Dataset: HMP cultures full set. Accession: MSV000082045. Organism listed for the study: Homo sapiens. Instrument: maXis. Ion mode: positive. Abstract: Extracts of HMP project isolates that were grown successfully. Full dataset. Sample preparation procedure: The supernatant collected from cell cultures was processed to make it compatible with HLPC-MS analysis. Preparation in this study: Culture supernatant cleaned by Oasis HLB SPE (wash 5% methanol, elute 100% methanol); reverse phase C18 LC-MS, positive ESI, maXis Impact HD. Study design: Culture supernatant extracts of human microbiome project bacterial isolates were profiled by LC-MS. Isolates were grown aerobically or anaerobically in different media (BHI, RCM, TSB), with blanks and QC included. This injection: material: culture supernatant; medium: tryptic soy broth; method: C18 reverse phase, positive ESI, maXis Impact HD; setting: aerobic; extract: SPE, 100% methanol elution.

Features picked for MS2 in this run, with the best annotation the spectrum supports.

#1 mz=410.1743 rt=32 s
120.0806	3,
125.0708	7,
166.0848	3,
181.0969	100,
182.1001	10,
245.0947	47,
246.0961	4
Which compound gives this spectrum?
C19H28N3O5S+; most likely C19H27N3O5S as [M+H]+. No structure assigned. Likely class: Polypeptides. Estimated probability 0.97.
Assigned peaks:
125.0708: C6H9N2O+
181.0969: C9H13N2O2+
Candidates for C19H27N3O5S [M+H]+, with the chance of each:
CS(=O)CCC(NC(=O)C1CCCN1)C(=O)NC(Cc1ccccc1)C(=O)O (in silico) 15%
CS(=O)CCC(N)C(=O)N1CCCC1C(=O)NC(Cc1ccccc1)C(=O)O (in silico) 5%
not listed 80%

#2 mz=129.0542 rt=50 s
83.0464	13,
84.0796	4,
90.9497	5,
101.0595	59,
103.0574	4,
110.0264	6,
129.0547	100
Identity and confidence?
The ion is C6H9O3+. Estimated probability 1.00.
Assigned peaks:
101.0595: C5H9O2+
129.0547: precursor

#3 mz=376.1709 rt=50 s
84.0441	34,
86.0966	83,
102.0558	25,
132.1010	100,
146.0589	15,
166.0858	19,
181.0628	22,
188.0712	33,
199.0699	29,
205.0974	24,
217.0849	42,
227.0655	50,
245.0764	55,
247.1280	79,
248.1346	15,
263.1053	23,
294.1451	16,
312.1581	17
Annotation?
C15H26N3O8+; most likely C15H25N3O8 as [M+H]+. No structure assigned. Likely class: Polypeptides. Estimated probability 0.96.
Assigned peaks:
84.0441: C4H6NO+
86.0966: C5H12N+
102.0558: C4H8NO2+
132.1010: C6H14NO2+
146.0589: C9H8NO+
166.0858: C9H12NO2+
181.0628: C11H7N3+•
188.0712: C11H10NO2+
199.0699: C8H11N2O4+
205.0974: C11H13N2O2+
217.0849: C13H13O3+
227.0655: C9H11N2O5+
245.0764: C9H13N2O6+
247.1280: C10H19N2O5+
294.1451: C14H20N3O4+

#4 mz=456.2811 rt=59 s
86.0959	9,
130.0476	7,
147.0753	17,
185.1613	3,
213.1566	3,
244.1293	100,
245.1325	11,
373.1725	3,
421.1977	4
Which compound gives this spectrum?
C21H38N5O6+; most likely C21H37N5O6 as [M+H]+. No structure assigned. Estimated probability 0.98.
Assigned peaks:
86.0959: C5H12N+
147.0753: C5H11N2O3+
244.1293: C10H18N3O4+

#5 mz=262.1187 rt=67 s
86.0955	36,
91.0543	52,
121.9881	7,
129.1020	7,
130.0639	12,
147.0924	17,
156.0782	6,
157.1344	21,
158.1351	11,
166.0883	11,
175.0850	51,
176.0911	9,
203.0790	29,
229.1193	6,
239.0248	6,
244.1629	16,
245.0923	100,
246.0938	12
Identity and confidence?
C13H16N3O3+; most likely C13H15N3O3 as [M+H]+. No structure assigned. Estimated probability 0.80.
Assigned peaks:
86.0955: C5H12N+
91.0543: C7H7+
130.0639: C9H8N+
147.0924: C9H11N2+
175.0850: C10H11N2O+
245.0923: C13H13N2O3+
Candidates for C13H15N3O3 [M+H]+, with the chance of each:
2-[(2S,5S)-5-benzyl-3,6-dioxopiperazin-2-yl]acetamide, NC(=O)CC1NC(=O)C(Cc2ccccc2)NC1=O (in silico) 21%
not listed 79%

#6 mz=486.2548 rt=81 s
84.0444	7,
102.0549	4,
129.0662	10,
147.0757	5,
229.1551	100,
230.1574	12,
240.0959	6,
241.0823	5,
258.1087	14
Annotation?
The ion is C21H36N5O8+. Estimated probability 0.97.
Assigned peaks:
84.0444: C4H6NO+
102.0549: C4H8NO2+
129.0662: C5H9N2O2+
147.0757: C5H11N2O3+
229.1551: C11H21N2O3+
240.0959: C10H14N3O4+
241.0823: C10H13N2O5+
258.1087: C10H16N3O5+

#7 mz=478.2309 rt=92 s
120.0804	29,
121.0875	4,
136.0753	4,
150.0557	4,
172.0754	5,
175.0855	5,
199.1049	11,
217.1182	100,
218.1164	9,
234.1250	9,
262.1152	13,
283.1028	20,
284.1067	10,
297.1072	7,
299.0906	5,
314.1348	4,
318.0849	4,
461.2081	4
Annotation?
C22H32N5O7+; most likely C22H31N5O7 as [M+H]+. No structure assigned. Likely class: Polypeptides. Estimated probability 0.93.
Assigned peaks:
120.0804: C8H10N+
172.0754: C11H10NO+
175.0855: C10H11N2O+
199.1049: C7H13N5O2+•
217.1182: C9H17N2O4+
218.1164: C13H16NO2+
283.1028: C11H15N4O5+
297.1072: C13H17N2O6+
299.0906: C17H15O5+
314.1348: C13H20N3O6+
Candidates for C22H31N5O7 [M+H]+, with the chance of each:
CC(O)C(NC(=O)C1CCCN1C(=O)C(CC(N)=O)NC(=O)C(N)Cc1ccccc1)C(=O)O (in silico) 20%
not listed 80%

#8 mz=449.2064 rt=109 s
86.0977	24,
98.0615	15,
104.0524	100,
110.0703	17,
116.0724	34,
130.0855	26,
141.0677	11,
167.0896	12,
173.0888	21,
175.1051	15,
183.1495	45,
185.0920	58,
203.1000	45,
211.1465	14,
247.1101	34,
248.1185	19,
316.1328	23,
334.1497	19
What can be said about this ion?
C18H33N4O7S+; most likely C18H32N4O7S as [M+H]+. No structure assigned. Likely class: Carboxylic acids and derivatives. Estimated probability 0.95.
Assigned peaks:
104.0524: C4H10NS+
110.0703: C5H8N3+
130.0855: C6H12NO2+
183.1495: C10H19N2O+
185.0920: C8H13N2O3+
211.1465: C16H19+
247.1101: C10H19N2O3S+
316.1328: C13H22N3O4S+
Candidates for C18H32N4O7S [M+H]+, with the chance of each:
CSCCC(NC(=O)C(NC(=O)C(N)C(C)O)C(C)O)C(=O)N1CCCC1C(=O)O 47%
not listed 53%

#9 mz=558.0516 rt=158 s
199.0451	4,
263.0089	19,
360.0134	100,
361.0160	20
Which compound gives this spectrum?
No annotation.

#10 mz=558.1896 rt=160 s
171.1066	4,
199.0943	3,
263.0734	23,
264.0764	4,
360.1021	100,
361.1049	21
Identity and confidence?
No confident match or formula.

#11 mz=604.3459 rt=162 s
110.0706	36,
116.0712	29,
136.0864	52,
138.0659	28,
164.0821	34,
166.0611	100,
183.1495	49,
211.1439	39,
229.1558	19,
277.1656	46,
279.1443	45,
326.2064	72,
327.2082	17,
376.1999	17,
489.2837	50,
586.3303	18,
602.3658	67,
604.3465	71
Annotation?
C29H46N7O7+; most likely C29H45N7O7 as [M+H]+. No structure assigned. Likely class: Polypeptides. Estimated probability 0.94.
Assigned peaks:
110.0706: C5H8N3+
116.0712: C5H10NO2+
136.0864: C7H10N3+
138.0659: C6H8N3O+
164.0821: C8H10N3O+
166.0611: C7H8N3O2+
183.1495: C10H19N2O+
211.1439: C11H19N2O2+
229.1558: C11H21N2O3+
586.3303: C29H44N7O6+
604.3465: precursor

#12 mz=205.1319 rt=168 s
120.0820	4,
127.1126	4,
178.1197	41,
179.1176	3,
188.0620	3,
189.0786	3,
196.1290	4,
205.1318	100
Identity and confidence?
The ion is C10H18N2NaO+. Estimated probability 0.94.
Assigned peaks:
178.1197: C9H17NNaO+
205.1318: precursor

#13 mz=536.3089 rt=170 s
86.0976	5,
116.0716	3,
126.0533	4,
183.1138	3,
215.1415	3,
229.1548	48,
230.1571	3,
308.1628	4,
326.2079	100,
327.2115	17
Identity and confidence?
C26H42N5O7+; most likely C26H41N5O7 as [M+H]+. No structure assigned. Likely class: Polypeptides. Estimated probability 0.91.
Assigned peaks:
229.1548: C11H21N2O3+
Candidates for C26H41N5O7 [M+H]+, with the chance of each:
CC(C)CC(NC(=O)C1CCCN1C(=O)C1CCCN1C(=O)C(NC(=O)C1CCC(=O)N1)C(C)C)C(=O)O (in silico) 8%
CCC(C)C(NC(=O)C1CCCN1C(=O)C1CCCN1C(=O)C(NC(=O)C1CCC(=O)N1)C(C)C)C(=O)O (in silico) 5%
not listed 87%

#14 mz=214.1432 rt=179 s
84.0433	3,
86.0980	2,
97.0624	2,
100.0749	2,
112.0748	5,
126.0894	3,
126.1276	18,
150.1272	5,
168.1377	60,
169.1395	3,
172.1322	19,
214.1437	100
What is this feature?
C11H20NO3+; most likely C11H19NO3 as [M+H]+. No structure assigned. Likely class: Carboxylic acids and derivatives. Estimated probability 0.95.
Assigned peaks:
84.0433: C4H6NO+
112.0748: C6H10NO+
126.1276: C8H16N+
150.1272: C10H16N+
168.1377: C10H18NO+
172.1322: C9H18NO2+
214.1437: precursor
Candidates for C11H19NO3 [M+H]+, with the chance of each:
4-methyl-2-[[(Z)-4-oxopent-2-en-2-yl]amino]pentanoic acid, CC(=O)C=C(C)NC(CC(C)C)C(=O)O 30%
CCC(C)C(NC(C)=CC(C)=O)C(=O)O (in silico) 3%
not listed 67%

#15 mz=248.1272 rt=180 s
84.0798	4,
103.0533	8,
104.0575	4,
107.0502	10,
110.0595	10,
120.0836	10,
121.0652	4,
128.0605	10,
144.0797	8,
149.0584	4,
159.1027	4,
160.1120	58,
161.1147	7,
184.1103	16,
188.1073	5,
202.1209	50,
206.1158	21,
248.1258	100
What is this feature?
C14H18NO3+; most likely C14H17NO3 as [M+H]+. No structure assigned. Likely class: Carboxylic acids and derivatives. Estimated probability 0.94.
Assigned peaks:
84.0798: C5H10N+
103.0533: C8H7+
110.0595: C6H8NO+
121.0652: C8H9O+
128.0605: C10H8+•
144.0797: C10H10N+
149.0584: C9H9O2+
160.1120: C11H14N+
184.1103: C13H14N+
188.1073: C12H14NO+
202.1209: C13H16NO+
206.1158: C12H16NO2+
248.1258: precursor
Candidates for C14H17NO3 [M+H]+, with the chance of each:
2-(4-oxopent-2-en-2-ylamino)-3-phenylpropanoic acid, CC(=O)C=C(C)NC(Cc1ccccc1)C(=O)O 45%
not listed 55%

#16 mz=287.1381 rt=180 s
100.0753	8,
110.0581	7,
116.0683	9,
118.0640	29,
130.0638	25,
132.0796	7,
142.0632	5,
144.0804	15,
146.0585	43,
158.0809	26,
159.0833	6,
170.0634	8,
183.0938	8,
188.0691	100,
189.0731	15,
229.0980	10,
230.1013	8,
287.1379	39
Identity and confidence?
C16H19N2O3+; most likely C16H18N2O3 as [M+H]+. No structure assigned. Estimated probability 0.97.
Assigned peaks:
100.0753: C5H10NO+
118.0640: C8H8N+
130.0638: C9H8N+
132.0796: C9H10N+
144.0804: C10H10N+
146.0585: C9H8NO+
158.0809: C7H12NO3+
188.0691: C11H10NO2+
229.0980: C13H13N2O2+
287.1379: precursor
Candidates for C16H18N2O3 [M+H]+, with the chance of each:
CC(=O)C=C(C)NC(Cc1c[nH]c2ccccc12)C(=O)O 49%
not listed 51%
